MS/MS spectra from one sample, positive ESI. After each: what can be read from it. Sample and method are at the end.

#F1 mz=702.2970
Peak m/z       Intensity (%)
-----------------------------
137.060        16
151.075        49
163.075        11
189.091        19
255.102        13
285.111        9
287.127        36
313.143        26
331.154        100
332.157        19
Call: Likely formula C32H44O16 ([M+NH4]+, ion C32H48NO16+). Likely class: 2-arylbenzofuran flavonoids. Confidence 0.96. Retention 2.2 min.
Peaks: m/z 331.154 C19H23O5+; m/z 313.143 C19H21O4+; m/z 287.127 C17H19O4+; m/z 285.111 C17H17O4+; m/z 255.102 C16H15O3+; m/z 189.091 C12H13O2+; m/z 163.075 C10H11O2+; m/z 151.075 C9H11O2+; m/z 137.060 C8H9O2+

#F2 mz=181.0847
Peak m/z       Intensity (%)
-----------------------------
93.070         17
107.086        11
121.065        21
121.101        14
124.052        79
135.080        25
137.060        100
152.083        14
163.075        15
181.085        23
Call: The ion is C10H13O3+. Confidence 0.99. Retention 2.1 min.
Peaks: m/z 181.085 C10H13O3+ precursor; m/z 163.075 C10H11O2+; m/z 152.083 C9H12O2+•; m/z 137.060 C8H9O2+; m/z 135.080 C9H11O+; m/z 124.052 C7H8O2+•; m/z 121.065 C8H9O+; m/z 107.086 C8H11+; m/z 93.070 C7H9+

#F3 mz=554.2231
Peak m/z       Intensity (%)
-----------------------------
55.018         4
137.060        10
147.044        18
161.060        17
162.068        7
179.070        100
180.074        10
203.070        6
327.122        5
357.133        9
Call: Likely formula C26H32O12 ([M+NH4]+, ion C26H36NO12+). Confidence 1.00. Retention 2.2 min.
Peaks: m/z 357.133 C20H21O6+; m/z 327.122 C19H19O5+; m/z 203.070 C12H11O3+; m/z 179.070 C10H11O3+; m/z 161.060 C10H9O2+; m/z 147.044 C9H7O2+; m/z 137.060 C8H9O2+

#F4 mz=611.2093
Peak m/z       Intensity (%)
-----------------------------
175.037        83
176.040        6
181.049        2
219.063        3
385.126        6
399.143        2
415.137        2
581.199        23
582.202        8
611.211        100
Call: Likely formula C30H36O12 ([M+Na]+, ion C30H36NaO12+). Confidence 0.97. Retention 2.3 min.
Peaks: m/z 611.211 C30H36NaO12+ precursor; m/z 581.199 C29H34NaO11+; m/z 175.037 C8H8NaO3+

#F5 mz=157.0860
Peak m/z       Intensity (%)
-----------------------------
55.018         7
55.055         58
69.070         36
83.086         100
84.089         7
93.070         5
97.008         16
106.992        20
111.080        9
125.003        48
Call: The ion is C8H13O3+. Confidence 1.00. Retention 2.3 min.
Peaks: m/z 111.080 C7H11O+; m/z 93.070 C7H9+; m/z 83.086 C6H11+; m/z 69.070 C5H9+; m/z 55.055 C4H7+; m/z 55.018 C3H3O+

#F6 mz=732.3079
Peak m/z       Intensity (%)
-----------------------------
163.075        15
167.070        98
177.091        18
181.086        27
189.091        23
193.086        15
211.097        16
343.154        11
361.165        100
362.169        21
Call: Likely formula C33H46O17 ([M+NH4]+, ion C33H50NO17+). Confidence 0.97. Retention 2.3 min.
Peaks: m/z 361.165 C20H25O6+; m/z 343.154 C20H23O5+; m/z 211.097 C11H15O4+; m/z 193.086 C11H13O3+; m/z 189.091 C12H13O2+; m/z 181.086 C10H13O3+; m/z 177.091 C11H13O2+; m/z 167.070 C9H11O3+; m/z 163.075 C10H11O2+

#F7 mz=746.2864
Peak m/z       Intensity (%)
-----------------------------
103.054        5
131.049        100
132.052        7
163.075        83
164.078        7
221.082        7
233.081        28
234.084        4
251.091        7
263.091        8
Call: Likely formula C33H44O18 ([M+NH4]+, ion C33H48NO18+). Likely class: Lignan glycosides. Confidence 0.99. Retention 2.1 min.
Peaks: m/z 263.091 C14H15O5+; m/z 251.091 C13H15O5+; m/z 233.081 C13H13O4+; m/z 221.082 C12H13O4+; m/z 163.075 C10H11O2+; m/z 131.049 C9H7O+; m/z 103.054 C8H7+

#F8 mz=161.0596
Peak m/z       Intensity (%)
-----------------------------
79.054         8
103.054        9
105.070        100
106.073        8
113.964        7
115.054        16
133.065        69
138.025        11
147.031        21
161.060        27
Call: The ion is C10H9O2+. Confidence 1.00. Retention 2.2 min.
Peaks: m/z 161.060 C10H9O2+ precursor; m/z 133.065 C9H9O+; m/z 115.054 C9H7+; m/z 105.070 C8H9+; m/z 103.054 C8H7+; m/z 79.054 C6H7+

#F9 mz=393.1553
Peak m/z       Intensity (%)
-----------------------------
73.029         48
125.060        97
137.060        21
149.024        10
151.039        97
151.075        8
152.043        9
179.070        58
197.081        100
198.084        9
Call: The ion is C20H25O8+. Likely class: Organooxygen compounds. Confidence 1.00. Retention 2.1 min.
Peaks: m/z 197.081 C10H13O4+; m/z 179.070 C10H11O3+; m/z 151.075 C9H11O2+; m/z 151.039 C8H7O3+; m/z 149.024 C8H5O3+; m/z 137.060 C8H9O2+; m/z 125.060 C7H9O2+; m/z 73.029 C3H5O2+

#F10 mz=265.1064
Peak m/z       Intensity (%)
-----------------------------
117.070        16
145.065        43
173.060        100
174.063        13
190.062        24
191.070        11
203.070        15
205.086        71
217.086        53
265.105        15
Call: The ion is C14H17O5+. Confidence 1.00. Retention 2.3 min.
Peaks: m/z 265.105 C14H17O5+ precursor; m/z 217.086 C13H13O3+; m/z 205.086 C12H13O3+; m/z 203.070 C12H11O3+; m/z 191.070 C11H11O3+; m/z 190.062 C11H10O3+•; m/z 173.060 C11H9O2+; m/z 145.065 C10H9O+; m/z 117.070 C9H9+

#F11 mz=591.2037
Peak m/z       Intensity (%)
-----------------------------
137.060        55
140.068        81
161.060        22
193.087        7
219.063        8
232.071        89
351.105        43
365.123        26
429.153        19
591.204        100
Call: Likely formula C27H36O13 ([M+Na]+, ion C27H36NaO13+). Confidence 0.92. Retention 2.4 min.
Peaks: m/z 591.204 C27H36NaO13+ precursor; m/z 429.153 C21H26NaO8+; m/z 365.123 C18H21O8+; m/z 351.105 C15H20NaO8+; m/z 232.071 C11H13NaO4+•; m/z 219.063 C10H12NaO4+; m/z 193.087 C11H13O3+; m/z 161.060 C10H9O2+; m/z 137.060 C8H9O2+
Chance of each structure for C27H36O13 [M+Na]+: Citrusin B, COc1cc(C(O)C(CO)Oc2c(OC)cc(C=CCO)cc2OC)ccc1OC1OC(CO)C(O)C(O)C1O, p=25%; Guaiacylglycerol beta-sinapyl ether 7-O-glucoside, COc1cc(C(OC2OC(CO)C(O)C(O)C2O)C(CO)Oc2c(OC)cc(C=CCO)cc2OC)ccc1O, p=7%; COc1cc(C(O)C(COC2OC(CO)C(O)C(O)C2O)Oc2c(OC)cc(C=CCO)cc2OC)ccc1O, p=6%; none of these, p=62%

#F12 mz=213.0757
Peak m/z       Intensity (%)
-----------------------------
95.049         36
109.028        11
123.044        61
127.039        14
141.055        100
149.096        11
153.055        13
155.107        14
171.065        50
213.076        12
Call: The ion is C10H13O5+. Confidence 0.99. Retention 2.3 min.
Peaks: m/z 213.076 C10H13O5+ precursor; m/z 171.065 C8H11O4+; m/z 153.055 C8H9O3+; m/z 141.055 C7H9O3+; m/z 127.039 C6H7O3+; m/z 123.044 C7H7O2+; m/z 109.028 C6H5O2+; m/z 95.049 C6H7O+

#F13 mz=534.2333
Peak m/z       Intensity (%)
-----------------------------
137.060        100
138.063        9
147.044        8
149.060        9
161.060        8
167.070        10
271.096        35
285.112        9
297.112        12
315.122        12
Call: Likely formula C27H32O10 ([M+NH4]+, ion C27H36NO10+). Likely class: Dibenzylbutane lignans. Confidence 0.98. Retention 2.2 min.
Peaks: m/z 315.122 C18H19O5+; m/z 297.112 C18H17O4+; m/z 285.112 C17H17O4+; m/z 271.096 C16H15O4+; m/z 167.070 C9H11O3+; m/z 161.060 C10H9O2+; m/z 149.060 C9H9O2+; m/z 147.044 C9H7O2+; m/z 137.060 C8H9O2+
Chance of each structure for C27H32O10 [M+NH4]+: COc1cc(C(O)C(CO)Oc2ccc(C(O)C(CO)c3ccc(O)c(OC)c3)cc2OC)ccc1O, p=44%; COc1cc(C(O)C(CO)Oc2ccc(C(O)C(CO)Oc3ccccc3OC)cc2OC)ccc1O, p=6%; none of these, p=50%

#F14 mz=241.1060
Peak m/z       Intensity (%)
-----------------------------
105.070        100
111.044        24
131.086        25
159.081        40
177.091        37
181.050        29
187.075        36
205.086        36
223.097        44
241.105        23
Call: Likely formula C12H16O5 ([M+H]+, ion C12H17O5+). Confidence 0.94. Retention 2.2 min.
Peaks: m/z 241.105 C12H17O5+ precursor; m/z 223.097 C12H15O4+; m/z 205.086 C12H13O3+; m/z 187.075 C12H11O2+; m/z 181.050 C9H9O4+; m/z 177.091 C11H13O2+; m/z 159.081 C11H11O+; m/z 131.086 C10H11+; m/z 111.044 C6H7O2+; m/z 105.070 C8H9+

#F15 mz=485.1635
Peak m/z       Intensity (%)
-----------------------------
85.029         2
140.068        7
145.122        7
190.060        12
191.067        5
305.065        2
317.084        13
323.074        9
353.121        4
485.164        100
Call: Likely formula C20H30O12 ([M+Na]+, ion C20H30NaO12+). Confidence 0.94. Retention 2.3 min.
Peaks: m/z 485.164 C20H30NaO12+ precursor; m/z 353.121 C15H22NaO8+; m/z 323.074 C13H16NaO8+; m/z 317.084 C11H18NaO9+; m/z 305.065 C13H14NaO7+; m/z 190.060 C9H11NaO3+•; m/z 145.122 C8H17O2+; m/z 85.029 C4H5O2+

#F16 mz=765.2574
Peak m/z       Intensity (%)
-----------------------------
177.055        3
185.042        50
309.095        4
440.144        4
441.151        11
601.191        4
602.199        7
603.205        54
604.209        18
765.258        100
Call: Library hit: Eleutheroside E; C34H46O18; [M+Na]+; COc1cc(C2OCC3C(c4cc(OC)c(OC5OC(CO)C(O)C(O)C5O)c(OC)c4)OCC23)cc(OC)c1OC1OC(CO)C(O)C(O)C1O. Isomers are not excluded. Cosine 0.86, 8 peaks. Retention 2.3 min.
Peaks: m/z 765.258 C34H46NaO18+ precursor; m/z 603.205 C28H36NaO13+; m/z 602.199 C28H35NaO13+•; m/z 601.191 C28H34NaO13+; m/z 441.151 C22H26NaO8+; m/z 185.042 C6H10NaO5+

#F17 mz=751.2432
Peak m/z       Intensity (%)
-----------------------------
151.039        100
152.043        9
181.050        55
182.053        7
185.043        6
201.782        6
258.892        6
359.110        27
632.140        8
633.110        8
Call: Likely formula C33H44O18 ([M+Na]+, ion C33H44NaO18+). Likely class: Lignan glycosides. This ion alone may not settle the call. Confidence 0.92. Retention 2.1 min.
Peaks: m/z 359.110 C17H20NaO7+; m/z 185.043 C6H10NaO5+; m/z 181.050 C9H9O4+; m/z 151.039 C8H7O3+

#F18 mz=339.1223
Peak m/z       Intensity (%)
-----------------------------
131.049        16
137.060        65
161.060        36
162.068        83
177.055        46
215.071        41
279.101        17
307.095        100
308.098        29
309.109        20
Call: The ion is C20H19O5+. Confidence 1.00. Retention 2.2 min.
Peaks: m/z 307.095 C19H15O4+; m/z 279.101 C18H15O3+; m/z 215.071 C13H11O3+; m/z 177.055 C10H9O3+; m/z 162.068 C10H10O2+•; m/z 161.060 C10H9O2+; m/z 137.060 C8H9O2+; m/z 131.049 C9H7O+

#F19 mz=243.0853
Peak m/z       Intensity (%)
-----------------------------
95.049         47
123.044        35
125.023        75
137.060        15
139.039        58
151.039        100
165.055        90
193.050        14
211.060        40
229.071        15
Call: Likely formula C11H14O6 ([M+H]+, ion C11H15O6+). Confidence 0.96. Retention 2.1 min.
Peaks: m/z 229.071 C10H13O6+; m/z 211.060 C10H11O5+; m/z 193.050 C10H9O4+; m/z 165.055 C9H9O3+; m/z 151.039 C8H7O3+; m/z 139.039 C7H7O3+; m/z 137.060 C8H9O2+; m/z 125.023 C6H5O3+; m/z 123.044 C7H7O2+; m/z 95.049 C6H7O+
Chance of each structure for C11H14O6 [M+H]+: Elenolic acid, COC(=O)C1=COC(C)C(C=O)C1CC(=O)O, p=12%; none of these, p=88%

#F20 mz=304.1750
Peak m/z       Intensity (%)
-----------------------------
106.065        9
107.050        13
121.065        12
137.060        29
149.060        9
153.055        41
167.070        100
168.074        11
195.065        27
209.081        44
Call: Likely formula C14H22O6 ([M+NH4]+, ion C14H26NO6+). Confidence 0.98. Retention 2.3 min.
Peaks: m/z 209.081 C11H13O4+; m/z 167.070 C9H11O3+; m/z 153.055 C8H9O3+; m/z 149.060 C9H9O2+; m/z 137.060 C8H9O2+; m/z 121.065 C8H9O+; m/z 107.050 C7H7O+

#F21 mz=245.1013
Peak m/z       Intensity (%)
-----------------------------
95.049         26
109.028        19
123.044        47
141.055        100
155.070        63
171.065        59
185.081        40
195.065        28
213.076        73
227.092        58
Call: Likely formula C11H16O6 ([M+H]+, ion C11H17O6+). Confidence 0.91. Retention 2.3 min.
Peaks: m/z 227.092 C11H15O5+; m/z 213.076 C10H13O5+; m/z 195.065 C10H11O4+; m/z 185.081 C9H13O4+; m/z 171.065 C8H11O4+; m/z 155.070 C8H11O3+; m/z 141.055 C7H9O3+; m/z 123.044 C7H7O2+; m/z 109.028 C6H5O2+; m/z 95.049 C6H7O+

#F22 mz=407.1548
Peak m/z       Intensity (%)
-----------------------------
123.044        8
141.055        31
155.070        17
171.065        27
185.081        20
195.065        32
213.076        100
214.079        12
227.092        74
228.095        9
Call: Likely formula C17H26O11 ([M+H]+, ion C17H27O11+). Confidence 0.98. Retention 2.1 min.
Peaks: m/z 227.092 C11H15O5+; m/z 213.076 C10H13O5+; m/z 195.065 C10H11O4+; m/z 185.081 C9H13O4+; m/z 171.065 C8H11O4+; m/z 155.070 C8H11O3+; m/z 141.055 C7H9O3+; m/z 123.044 C7H7O2+

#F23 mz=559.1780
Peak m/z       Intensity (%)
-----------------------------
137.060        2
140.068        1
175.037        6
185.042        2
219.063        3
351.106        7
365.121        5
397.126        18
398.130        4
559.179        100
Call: Likely formula C26H32O12 ([M+Na]+, ion C26H32NaO12+). Confidence 1.00. Retention 2.2 min.
Peaks: m/z 559.179 C26H32NaO12+ precursor; m/z 397.126 C20H22NaO7+; m/z 365.121 C16H22NaO8+; m/z 219.063 C10H12NaO4+; m/z 185.042 C6H10NaO5+; m/z 175.037 C8H8NaO3+; m/z 137.060 C8H9O2+

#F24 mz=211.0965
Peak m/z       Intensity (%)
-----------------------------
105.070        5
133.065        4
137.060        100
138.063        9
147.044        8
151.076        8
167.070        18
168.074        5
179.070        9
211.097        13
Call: The ion is C11H15O4+. Confidence 1.00. Retention 2.3 min.
Peaks: m/z 211.097 C11H15O4+ precursor; m/z 179.070 C10H11O3+; m/z 167.070 C9H11O3+; m/z 151.076 C9H11O2+; m/z 147.044 C9H7O2+; m/z 137.060 C8H9O2+; m/z 133.065 C9H9O+; m/z 105.070 C8H9+

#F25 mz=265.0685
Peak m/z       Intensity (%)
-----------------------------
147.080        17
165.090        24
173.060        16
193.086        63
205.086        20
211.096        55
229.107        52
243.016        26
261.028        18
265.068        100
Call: The ion is C11H14NaO6+. This ion alone may not settle the call. Confidence 0.96. Retention 2.1 min.
Peaks: m/z 265.068 C11H14NaO6+ precursor; m/z 173.060 C11H9O2+; m/z 147.080 C10H11O+

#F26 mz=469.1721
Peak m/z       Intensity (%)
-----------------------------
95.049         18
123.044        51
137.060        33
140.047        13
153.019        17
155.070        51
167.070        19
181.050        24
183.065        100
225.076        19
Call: Likely formula C22H28O11 ([M+H]+, ion C22H29O11+). Confidence 0.93. Retention 2.1 min.
Peaks: m/z 225.076 C11H13O5+; m/z 183.065 C9H11O4+; m/z 181.050 C9H9O4+; m/z 167.070 C9H11O3+; m/z 155.070 C8H11O3+; m/z 153.019 C7H5O4+; m/z 140.047 C7H8O3+•; m/z 137.060 C8H9O2+; m/z 123.044 C7H7O2+; m/z 95.049 C6H7O+
Chance of each structure for C22H28O11 [M+H]+: COc1cc(C(=O)C(CO)Oc2c(OC)cc(C(O)C(O)CO)cc2OC)cc(OC)c1O (in silico), p=13%; none of these, p=87%

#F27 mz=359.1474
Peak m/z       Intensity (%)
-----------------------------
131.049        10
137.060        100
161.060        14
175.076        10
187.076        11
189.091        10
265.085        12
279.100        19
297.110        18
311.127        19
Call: The ion is C20H23O6+. Confidence 1.00. Retention 2.4 min.
Peaks: m/z 311.127 C19H19O4+; m/z 279.100 C18H15O3+; m/z 265.085 C17H13O3+; m/z 189.091 C12H13O2+; m/z 187.076 C12H11O2+; m/z 175.076 C11H11O2+; m/z 161.060 C10H9O2+; m/z 137.060 C8H9O2+; m/z 131.049 C9H7O+

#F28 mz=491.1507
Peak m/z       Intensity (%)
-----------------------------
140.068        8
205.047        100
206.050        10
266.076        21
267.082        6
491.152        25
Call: Likely formula C22H28O11 ([M+Na]+, ion C22H28NaO11+). Confidence 0.96. Retention 2.1 min.
Peaks: m/z 491.152 C22H28NaO11+ precursor; m/z 266.076 C11H15NaO6+•; m/z 205.047 C9H10NaO4+
Chance of each structure for C22H28O11 [M+Na]+: COc1cc(C(=O)C(CO)Oc2c(OC)cc(C(O)C(O)CO)cc2OC)cc(OC)c1O (in silico), p=19%; none of these, p=81%

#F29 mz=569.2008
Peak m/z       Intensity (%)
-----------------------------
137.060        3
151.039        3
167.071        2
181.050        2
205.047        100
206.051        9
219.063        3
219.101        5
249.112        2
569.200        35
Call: Likely formula C28H34O11 ([M+Na]+, ion C28H34NaO11+). Confidence 0.98. Retention 2.4 min.
Peaks: m/z 569.200 C28H34NaO11+ precursor; m/z 219.101 C13H15O3+; m/z 205.047 C9H10NaO4+

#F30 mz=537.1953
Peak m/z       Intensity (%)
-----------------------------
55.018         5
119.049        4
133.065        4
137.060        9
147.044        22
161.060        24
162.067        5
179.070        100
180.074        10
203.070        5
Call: Likely formula C26H32O12 ([M+H]+, ion C26H33O12+). Confidence 0.74. Retention 2.2 min.
Peaks: m/z 203.070 C12H11O3+; m/z 179.070 C10H11O3+; m/z 161.060 C10H9O2+; m/z 147.044 C9H7O2+; m/z 137.060 C8H9O2+; m/z 133.065 C9H9O+; m/z 119.049 C8H7O+; m/z 55.018 C3H3O+

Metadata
Species: Mus musculus
MS platform: Q Exactive
Preparation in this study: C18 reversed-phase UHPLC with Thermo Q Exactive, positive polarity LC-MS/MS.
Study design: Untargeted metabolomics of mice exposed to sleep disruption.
Strain: C57BL/6N
Treatment: sleep disruption (group not specified)
Method: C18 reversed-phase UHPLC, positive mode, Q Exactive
Dataset: ONR MouseStudy
Tags: Sleep disruption
